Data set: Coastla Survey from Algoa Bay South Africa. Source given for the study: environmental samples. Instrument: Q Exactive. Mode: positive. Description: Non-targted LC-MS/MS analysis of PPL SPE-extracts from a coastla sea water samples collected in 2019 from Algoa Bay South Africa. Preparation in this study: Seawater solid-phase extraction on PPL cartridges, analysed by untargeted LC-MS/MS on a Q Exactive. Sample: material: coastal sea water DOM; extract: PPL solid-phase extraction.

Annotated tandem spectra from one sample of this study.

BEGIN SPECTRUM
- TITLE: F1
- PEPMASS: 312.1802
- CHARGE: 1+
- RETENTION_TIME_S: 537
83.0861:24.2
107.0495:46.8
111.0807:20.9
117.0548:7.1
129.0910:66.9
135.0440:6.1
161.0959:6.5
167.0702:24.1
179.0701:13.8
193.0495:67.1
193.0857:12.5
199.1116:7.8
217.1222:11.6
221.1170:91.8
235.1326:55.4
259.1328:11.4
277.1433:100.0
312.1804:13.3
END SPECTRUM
C16H26NO5+; most likely C16H22O5 as [M+NH4]+. No structure assigned. (p = 0.90).
Peaks: 312.1804 C16H26NO5+ (precursor); 277.1433 C16H21O4+ (loss of H2O + NH3); 259.1328 C16H19O3+ (loss of 2 H2O + NH3); 235.1326 C14H19O3+ (loss of C2H7NO2); 221.1170 C13H17O3+ (loss of C3H9NO2); 217.1222 C14H17O2+ (loss of C2H9NO3); 199.1116 C14H15O+ (loss of C2H11NO4); 193.0857 C11H13O3+ (loss of C5H13NO2); 179.0701 C10H11O3+ (loss of C6H15NO2); 167.0702 C9H11O3+ (loss of C7H15NO2); 161.0959 C11H13O+ (loss of C5H13NO4); 135.0440 C8H7O2+ (loss of C8H19NO3); 129.0910 C7H13O2+ (loss of C9H13NO3); 117.0548 C5H9O3+ (loss of C11H17NO2); 111.0807 C7H11O+; 107.0495 C7H7O+; 83.0861 C6H11+

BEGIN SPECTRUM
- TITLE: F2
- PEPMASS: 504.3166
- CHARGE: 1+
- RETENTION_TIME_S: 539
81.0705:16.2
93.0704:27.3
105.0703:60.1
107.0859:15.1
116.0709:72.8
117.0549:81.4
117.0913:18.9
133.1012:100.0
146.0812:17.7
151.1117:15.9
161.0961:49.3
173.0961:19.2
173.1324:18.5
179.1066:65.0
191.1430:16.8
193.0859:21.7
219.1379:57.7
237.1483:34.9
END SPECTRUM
Composition C25H46NO9+; not identified further. (p = 0.91).
Peaks: 237.1483 C14H21O3+; 219.1379 C14H19O2+; 193.0859 C11H13O3+; 191.1430 C13H19O+; 179.1066 C11H15O2+; 173.1324 C13H17+; 173.0961 C12H13O+; 161.0961 C11H13O+; 151.1117 C10H15O+; 133.1012 C10H13+; 117.0913 C6H13O2+; 117.0549 C5H9O3+; 107.0859 C8H11+; 105.0703 C8H9+; 93.0704 C7H9+; 81.0705 C6H9+

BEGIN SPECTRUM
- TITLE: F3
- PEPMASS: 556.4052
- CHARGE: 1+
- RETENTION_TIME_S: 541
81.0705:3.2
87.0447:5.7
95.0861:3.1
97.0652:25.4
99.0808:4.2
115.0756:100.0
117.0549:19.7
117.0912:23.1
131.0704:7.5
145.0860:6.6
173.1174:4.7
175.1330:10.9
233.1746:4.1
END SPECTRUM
C27H58NO10+; most likely C27H54O10 as [M+NH4]+. No structure assigned. (p = 0.95).
Peaks: 233.1746 C12H25O4+; 175.1330 C9H19O3+; 173.1174 C9H17O3+; 145.0860 C7H13O3+; 131.0704 C6H11O3+; 117.0912 C6H13O2+; 117.0549 C5H9O3+; 115.0756 C6H11O2+; 99.0808 C6H11O+; 97.0652 C6H9O+; 87.0447 C4H7O2+

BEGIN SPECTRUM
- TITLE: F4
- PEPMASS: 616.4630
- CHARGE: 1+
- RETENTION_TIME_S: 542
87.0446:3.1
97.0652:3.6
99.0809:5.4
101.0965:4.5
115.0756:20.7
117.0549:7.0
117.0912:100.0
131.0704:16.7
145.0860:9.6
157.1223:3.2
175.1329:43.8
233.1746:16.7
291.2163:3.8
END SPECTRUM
[M+NH4]+ of C30H62O11: PPG (10), CC(O)COC(C)COC(C)COC(C)COC(C)COC(C)COC(C)COC(C)COC(C)COC(C)CO, or an isomer much like it. Class: Organooxygen compounds. (p = 0.94).
Ranked candidates for C30H62O11 [M+NH4]+: PPG (10), CC(O)COC(C)COC(C)COC(C)COC(C)COC(C)COC(C)COC(C)COC(C)COC(C)CO, p=0.48; CC(O)COC(C)COC(C)COC(C)COC(C)COCC(C)OCC(C)OCC(C)OCC(C)OCC(C)O, p=0.10; none of these, p=0.42
Peaks: 233.1746 C12H25O4+; 175.1329 C9H19O3+; 145.0860 C7H13O3+; 131.0704 C6H11O3+; 117.0912 C6H13O2+; 117.0549 C5H9O3+; 115.0756 C6H11O2+; 101.0965 C6H13O+; 99.0809 C6H11O+

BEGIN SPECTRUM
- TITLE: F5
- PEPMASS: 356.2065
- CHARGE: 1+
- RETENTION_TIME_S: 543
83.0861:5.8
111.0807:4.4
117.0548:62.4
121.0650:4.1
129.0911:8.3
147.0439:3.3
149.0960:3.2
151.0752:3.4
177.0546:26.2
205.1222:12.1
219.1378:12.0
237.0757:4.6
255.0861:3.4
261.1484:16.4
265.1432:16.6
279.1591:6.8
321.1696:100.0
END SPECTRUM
C18H30NO6+; most likely C18H26O6 as [M+NH4]+. No structure assigned. (p = 0.99).
Peaks: 321.1696 C18H25O5+ (loss of H2O + NH3); 279.1591 C16H23O4+ (loss of C2H7NO2); 265.1432 C15H21O4+ (loss of C3H9NO2); 261.1484 C16H21O3+ (loss of C2H9NO3); 219.1378 C14H19O2+ (loss of C4H11NO4); 205.1222 C13H17O2+ (loss of C5H13NO4); 177.0546 C10H9O3+ (loss of C8H21NO3); 129.0911 C7H13O2+; 121.0650 C8H9O+; 117.0548 C5H9O3+; 111.0807 C7H11O+; 83.0861 C6H11+

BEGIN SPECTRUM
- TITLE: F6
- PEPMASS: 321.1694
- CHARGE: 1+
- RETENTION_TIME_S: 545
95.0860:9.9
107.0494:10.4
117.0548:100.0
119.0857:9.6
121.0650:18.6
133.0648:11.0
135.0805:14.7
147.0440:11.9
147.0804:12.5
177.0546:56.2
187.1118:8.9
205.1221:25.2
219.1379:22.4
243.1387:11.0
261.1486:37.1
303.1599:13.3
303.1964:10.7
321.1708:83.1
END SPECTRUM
Composition C18H25O5+; not identified further. (p = 0.93).
Peaks: 321.1708 C18H25O5+ (precursor); 303.1599 C18H23O4+ (loss of H2O); 261.1486 C16H21O3+ (loss of C2H4O2); 243.1387 C16H19O2+ (loss of C2H6O3); 219.1379 C14H19O2+ (loss of C4H6O3); 205.1221 C13H17O2+ (loss of C5H8O3); 187.1118 C13H15O+ (loss of C5H10O4); 177.0546 C10H9O3+ (loss of C8H16O2); 147.0804 C10H11O+ (loss of C8H14O4); 147.0440 C9H7O2+ (loss of C9H18O3); 135.0805 C9H11O+ (loss of C9H14O4); 133.0648 C9H9O+ (loss of C9H16O4); 121.0650 C8H9O+; 119.0857 C9H11+; 117.0548 C5H9O3+; 107.0494 C7H7O+; 95.0860 C7H11+

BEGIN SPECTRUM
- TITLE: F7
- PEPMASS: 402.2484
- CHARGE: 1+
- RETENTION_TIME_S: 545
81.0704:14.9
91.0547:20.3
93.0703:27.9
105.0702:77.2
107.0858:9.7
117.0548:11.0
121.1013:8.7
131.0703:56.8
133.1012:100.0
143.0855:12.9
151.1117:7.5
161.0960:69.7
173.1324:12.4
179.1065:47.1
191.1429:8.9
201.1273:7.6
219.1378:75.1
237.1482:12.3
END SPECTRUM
C20H36NO7+; most likely C20H32O7 as [M+NH4]+. No structure assigned. (p = 0.97).
Peaks: 237.1482 C14H21O3+ (loss of C6H15NO4); 219.1378 C14H19O2+ (loss of C6H17NO5); 201.1273 C14H17O+; 191.1429 C13H19O+; 179.1065 C11H15O2+; 173.1324 C13H17+; 161.0960 C11H13O+; 151.1117 C10H15O+; 143.0855 C11H11+; 133.1012 C10H13+; 131.0703 C6H11O3+; 121.1013 C9H13+; 117.0548 C5H9O3+; 107.0858 C8H11+; 105.0702 C8H9+; 93.0703 C7H9+; 91.0547 C7H7+; 81.0704 C6H9+

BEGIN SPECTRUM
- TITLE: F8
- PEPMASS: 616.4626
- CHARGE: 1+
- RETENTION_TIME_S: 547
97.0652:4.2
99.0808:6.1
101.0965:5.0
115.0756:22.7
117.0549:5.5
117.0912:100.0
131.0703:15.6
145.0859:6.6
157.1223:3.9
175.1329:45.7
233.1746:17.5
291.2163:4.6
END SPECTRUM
[M+NH4]+ of C30H62O11: PPG (10), CC(O)COC(C)COC(C)COC(C)COC(C)COC(C)COC(C)COC(C)COC(C)COC(C)CO, or an isomer much like it. Class: Organooxygen compounds. (p = 0.94).
Ranked candidates for C30H62O11 [M+NH4]+: PPG (10), CC(O)COC(C)COC(C)COC(C)COC(C)COC(C)COC(C)COC(C)COC(C)COC(C)CO, p=0.48; CC(O)COC(C)COC(C)COC(C)COC(C)COCC(C)OCC(C)OCC(C)OCC(C)OCC(C)O, p=0.10; none of these, p=0.42
Peaks: 291.2163 C15H31O5+; 233.1746 C12H25O4+; 175.1329 C9H19O3+; 145.0859 C7H13O3+; 131.0703 C6H11O3+; 117.0912 C6H13O2+; 117.0549 C5H9O3+; 115.0756 C6H11O2+; 101.0965 C6H13O+; 99.0808 C6H11O+; 97.0652 C6H9O+

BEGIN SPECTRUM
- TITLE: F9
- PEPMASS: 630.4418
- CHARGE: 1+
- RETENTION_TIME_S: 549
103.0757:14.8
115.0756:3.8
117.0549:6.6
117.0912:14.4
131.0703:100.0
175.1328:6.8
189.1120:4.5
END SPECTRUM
C30H64NO12+; most likely C30H60O12 as [M+NH4]+. No structure assigned. (p = 0.96).
Ranked candidates for C30H60O12 [M+NH4]+: CC(O)COC(C)COC(C)COC(C)COC(C)COC(C)COC(C)COC(C)COC(C)COC(C)C(=O)O (in silico), p=0.09; CC(O)COC(C)COC(C)COC(C)COC(C)COC(C)COC(C)COC(C)COC(C)COCCC(=O)O, p=0.06; none of these, p=0.85
Peaks: 189.1120 C9H17O4+; 175.1328 C9H19O3+; 131.0703 C6H11O3+; 117.0912 C6H13O2+; 117.0549 C5H9O3+; 103.0757 C5H11O2+

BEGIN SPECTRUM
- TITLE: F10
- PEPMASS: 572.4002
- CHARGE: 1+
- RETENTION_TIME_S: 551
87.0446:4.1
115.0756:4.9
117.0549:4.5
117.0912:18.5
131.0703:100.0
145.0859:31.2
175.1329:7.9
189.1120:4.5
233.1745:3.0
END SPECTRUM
C27H58NO11+; most likely C27H54O11 as [M+NH4]+. No structure assigned. (p = 0.98).
Peaks: 189.1120 C9H17O4+; 175.1329 C9H19O3+; 145.0859 C7H13O3+; 131.0703 C6H11O3+; 117.0912 C6H13O2+; 117.0549 C5H9O3+; 115.0756 C6H11O2+; 87.0446 C4H7O2+

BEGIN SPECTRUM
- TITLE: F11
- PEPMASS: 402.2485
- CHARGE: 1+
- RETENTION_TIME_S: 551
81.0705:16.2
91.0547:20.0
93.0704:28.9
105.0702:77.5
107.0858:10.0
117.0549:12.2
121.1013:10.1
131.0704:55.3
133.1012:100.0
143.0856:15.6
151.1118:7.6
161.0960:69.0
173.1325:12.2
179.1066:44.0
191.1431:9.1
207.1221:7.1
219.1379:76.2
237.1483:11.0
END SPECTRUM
C20H36NO7+; most likely C20H32O7 as [M+NH4]+. No structure assigned. (p = 0.97).
Peaks: 237.1483 C14H21O3+ (loss of C6H15NO4); 219.1379 C14H19O2+ (loss of C6H17NO5); 207.1221 C9H19O5+ (loss of C11H17NO2); 191.1431 C13H19O+; 179.1066 C11H15O2+; 173.1325 C13H17+; 161.0960 C11H13O+; 151.1118 C10H15O+; 143.0856 C11H11+; 133.1012 C10H13+; 131.0704 C6H11O3+; 121.1013 C9H13+; 117.0549 C5H9O3+; 107.0858 C8H11+; 105.0702 C8H9+; 93.0704 C7H9+; 91.0547 C7H7+; 81.0705 C6H9+

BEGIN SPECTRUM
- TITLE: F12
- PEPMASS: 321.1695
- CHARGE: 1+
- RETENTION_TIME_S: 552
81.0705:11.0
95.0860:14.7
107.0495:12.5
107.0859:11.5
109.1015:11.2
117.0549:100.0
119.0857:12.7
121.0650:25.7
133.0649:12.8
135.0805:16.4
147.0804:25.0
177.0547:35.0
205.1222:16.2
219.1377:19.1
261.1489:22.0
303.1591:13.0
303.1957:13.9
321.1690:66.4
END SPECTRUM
Composition C18H25O5+; not identified further. (p = 0.98).
Peaks: 321.1690 C18H25O5+ (precursor); 303.1591 C18H23O4+ (loss of H2O); 261.1489 C16H21O3+ (loss of C2H4O2); 219.1377 C14H19O2+ (loss of C4H6O3); 205.1222 C13H17O2+ (loss of C5H8O3); 177.0547 C10H9O3+ (loss of C8H16O2); 147.0804 C10H11O+ (loss of C8H14O4); 135.0805 C9H11O+ (loss of C9H14O4); 133.0649 C9H9O+ (loss of C9H16O4); 121.0650 C8H9O+; 119.0857 C9H11+; 117.0549 C5H9O3+; 109.1015 C8H13+; 107.0859 C8H11+; 107.0495 C7H7O+; 95.0860 C7H11+; 81.0705 C6H9+
